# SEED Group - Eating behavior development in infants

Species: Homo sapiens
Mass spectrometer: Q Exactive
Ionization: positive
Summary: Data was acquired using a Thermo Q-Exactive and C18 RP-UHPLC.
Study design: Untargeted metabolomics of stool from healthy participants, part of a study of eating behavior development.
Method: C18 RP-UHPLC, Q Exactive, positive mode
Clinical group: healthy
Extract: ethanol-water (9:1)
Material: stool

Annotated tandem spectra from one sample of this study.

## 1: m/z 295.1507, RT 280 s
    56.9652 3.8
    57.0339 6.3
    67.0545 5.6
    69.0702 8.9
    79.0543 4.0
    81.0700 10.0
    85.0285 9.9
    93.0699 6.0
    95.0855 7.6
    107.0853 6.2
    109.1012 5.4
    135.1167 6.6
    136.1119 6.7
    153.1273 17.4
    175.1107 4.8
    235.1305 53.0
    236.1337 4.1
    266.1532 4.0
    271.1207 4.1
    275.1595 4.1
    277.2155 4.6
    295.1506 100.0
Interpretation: Ion formula C14H24NaO5+; adduct and structure open. This ion alone may not settle the call. Confidence 0.91.

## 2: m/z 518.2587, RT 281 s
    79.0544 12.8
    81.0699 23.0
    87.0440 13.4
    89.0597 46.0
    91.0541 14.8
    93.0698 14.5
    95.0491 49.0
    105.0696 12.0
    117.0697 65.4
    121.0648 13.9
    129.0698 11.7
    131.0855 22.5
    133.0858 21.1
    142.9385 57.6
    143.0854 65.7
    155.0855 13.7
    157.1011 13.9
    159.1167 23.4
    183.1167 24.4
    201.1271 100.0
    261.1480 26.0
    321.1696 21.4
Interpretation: Main product ions: 261.1480 C16H21O3+, 201.1271 C14H17O+, 143.0854 C11H11+, 117.0697 C9H9+, 95.0491 C6H7O+, 89.0597 C4H9O2+. Ion C24H40NO11+, likely [M+NH4]+ of C24H36O11; structure open. Confidence 0.98.

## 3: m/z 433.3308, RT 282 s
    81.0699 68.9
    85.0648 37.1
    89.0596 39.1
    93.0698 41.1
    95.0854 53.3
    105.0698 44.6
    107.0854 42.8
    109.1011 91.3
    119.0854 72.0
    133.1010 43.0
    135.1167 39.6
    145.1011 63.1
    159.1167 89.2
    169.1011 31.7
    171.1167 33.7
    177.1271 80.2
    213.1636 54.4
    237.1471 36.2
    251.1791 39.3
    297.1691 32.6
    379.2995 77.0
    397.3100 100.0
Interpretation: Peaks explained: 397.3100 C27H41O2+, 109.1011 C8H13+. Ion formula C27H45O4+; adduct and structure open. Likely class: Steroids and steroid derivatives. Confidence 0.99.

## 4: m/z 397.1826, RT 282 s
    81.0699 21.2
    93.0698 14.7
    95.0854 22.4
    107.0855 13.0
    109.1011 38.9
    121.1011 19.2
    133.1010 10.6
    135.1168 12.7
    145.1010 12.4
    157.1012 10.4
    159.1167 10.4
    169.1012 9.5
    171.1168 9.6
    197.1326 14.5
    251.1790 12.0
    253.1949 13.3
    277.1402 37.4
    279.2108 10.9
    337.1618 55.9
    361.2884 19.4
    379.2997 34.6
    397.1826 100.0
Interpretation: Main product ions: 337.1618 C16H26NaO6+, 277.1402 C14H22NaO4+, 109.1011 C8H13+. Ion C18H30NaO8+, likely [M+Na]+ of C18H30O8; structure open. Confidence 0.98.

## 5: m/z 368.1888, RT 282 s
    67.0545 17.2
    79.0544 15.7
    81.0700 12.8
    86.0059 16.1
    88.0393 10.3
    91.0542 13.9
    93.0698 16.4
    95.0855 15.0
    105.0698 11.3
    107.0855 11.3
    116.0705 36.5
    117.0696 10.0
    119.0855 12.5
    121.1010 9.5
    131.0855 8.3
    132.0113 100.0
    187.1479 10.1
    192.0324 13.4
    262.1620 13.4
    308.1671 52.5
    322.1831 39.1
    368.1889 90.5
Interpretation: Peaks explained: 322.1831 C18H28NO2S+, 308.1671 C17H26NO2S+, 132.0113 C4H6NO2S+, 116.0705 C5H10NO2+. Ion C19H30NO4S+, likely [M+H]+ of C19H29NO4S; structure open. Confidence 0.91.

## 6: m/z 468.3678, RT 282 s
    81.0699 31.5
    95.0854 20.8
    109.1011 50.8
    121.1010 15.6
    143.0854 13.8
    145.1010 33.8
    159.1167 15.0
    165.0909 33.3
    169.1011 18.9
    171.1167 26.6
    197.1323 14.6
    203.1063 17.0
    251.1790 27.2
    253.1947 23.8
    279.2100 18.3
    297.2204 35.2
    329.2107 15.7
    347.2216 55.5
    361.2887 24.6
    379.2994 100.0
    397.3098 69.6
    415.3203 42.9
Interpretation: Peaks explained: 397.3098 C27H41O2+, 379.2994 C27H39O+. Ion C27H50NO5+, likely [M+NH4]+ of C27H46O5; structure open. Likely class: Steroids and steroid derivatives. Confidence 0.93.

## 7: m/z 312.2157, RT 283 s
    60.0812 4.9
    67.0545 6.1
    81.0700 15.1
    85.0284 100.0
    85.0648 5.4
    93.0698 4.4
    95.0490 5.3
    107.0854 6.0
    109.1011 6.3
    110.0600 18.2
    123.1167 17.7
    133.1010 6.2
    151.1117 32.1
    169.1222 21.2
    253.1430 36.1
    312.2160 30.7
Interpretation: CAR 10:2, C17H29NO4, [M+H]+; acylcarnitine by its class-specific fragments.

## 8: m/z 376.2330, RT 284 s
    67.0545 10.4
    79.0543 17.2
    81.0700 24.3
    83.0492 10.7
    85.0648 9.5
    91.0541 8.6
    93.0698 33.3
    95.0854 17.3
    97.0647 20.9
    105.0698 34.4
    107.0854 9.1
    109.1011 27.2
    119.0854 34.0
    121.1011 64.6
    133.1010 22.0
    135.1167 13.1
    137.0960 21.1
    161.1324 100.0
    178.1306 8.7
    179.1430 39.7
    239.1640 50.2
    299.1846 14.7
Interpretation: Ion C18H34NO7+, likely [M+NH4]+ of C18H30O7; structure open. Confidence 0.99.

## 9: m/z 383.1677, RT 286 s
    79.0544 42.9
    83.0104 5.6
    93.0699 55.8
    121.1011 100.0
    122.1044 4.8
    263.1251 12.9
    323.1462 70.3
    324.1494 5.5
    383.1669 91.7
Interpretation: Fragment formulas: 323.1462 C15H24NaO6+, 121.1011 C9H13+, 93.0699 C7H9+, 79.0544 C6H7+. Ion C17H28NaO8+, likely [M+Na]+ of C17H28O8; structure open. Likely class: Carboxylic acids and derivatives. Confidence 0.96.
Possible structures for C17H28O8 [M+Na]+ (probability): 4,6,8-triacetyloxynonan-2-yl acetate, CC(=O)OC(C)CC(CC(CC(C)OC(C)=O)OC(C)=O)OC(C)=O: 6%; [(2R,3R,4R,5S)-3,4,5-triacetyloxynonan-2-yl] acetate, CCCCC(OC(C)=O)C(OC(C)=O)C(OC(C)=O)C(C)OC(C)=O: 4%; not listed: 90%

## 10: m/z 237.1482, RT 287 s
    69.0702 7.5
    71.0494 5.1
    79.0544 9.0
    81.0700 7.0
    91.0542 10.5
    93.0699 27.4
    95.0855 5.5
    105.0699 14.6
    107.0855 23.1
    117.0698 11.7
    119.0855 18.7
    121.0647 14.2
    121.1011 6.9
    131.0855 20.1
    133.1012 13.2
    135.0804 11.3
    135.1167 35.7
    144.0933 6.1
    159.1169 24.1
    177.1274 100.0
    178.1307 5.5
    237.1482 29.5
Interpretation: Main product ions: 177.1274 C12H17O+, 135.1167 C10H15+. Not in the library, but it fragments like Jasmonic acid (CCC=CCC1C(=O)CCC1CC(=O)O) offset by +26.0157 = +C2H2. That gives C14H20O3 ([M+H]+). The link is tentative.

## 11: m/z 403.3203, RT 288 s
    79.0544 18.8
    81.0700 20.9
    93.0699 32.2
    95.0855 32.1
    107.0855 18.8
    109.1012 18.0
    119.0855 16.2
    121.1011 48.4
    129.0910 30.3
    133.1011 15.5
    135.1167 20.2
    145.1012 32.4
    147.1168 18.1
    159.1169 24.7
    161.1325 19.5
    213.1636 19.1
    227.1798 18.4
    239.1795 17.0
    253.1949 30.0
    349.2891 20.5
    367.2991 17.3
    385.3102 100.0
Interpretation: Main product ions: 385.3102 C26H41O2+, 121.1011 C9H13+. Ion formula C26H43O3+; adduct and structure open. Likely class: Steroids and steroid derivatives. Confidence 0.99.

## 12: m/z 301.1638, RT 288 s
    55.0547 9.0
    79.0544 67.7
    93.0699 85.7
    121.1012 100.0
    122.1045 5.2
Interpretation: Peaks explained: 121.1012 C9H13+, 93.0699 C7H9+, 79.0544 C6H7+, 55.0547 C4H7+. Ion C15H25O6+, likely [M+H]+ of C15H24O6; structure open. Confidence 0.90.
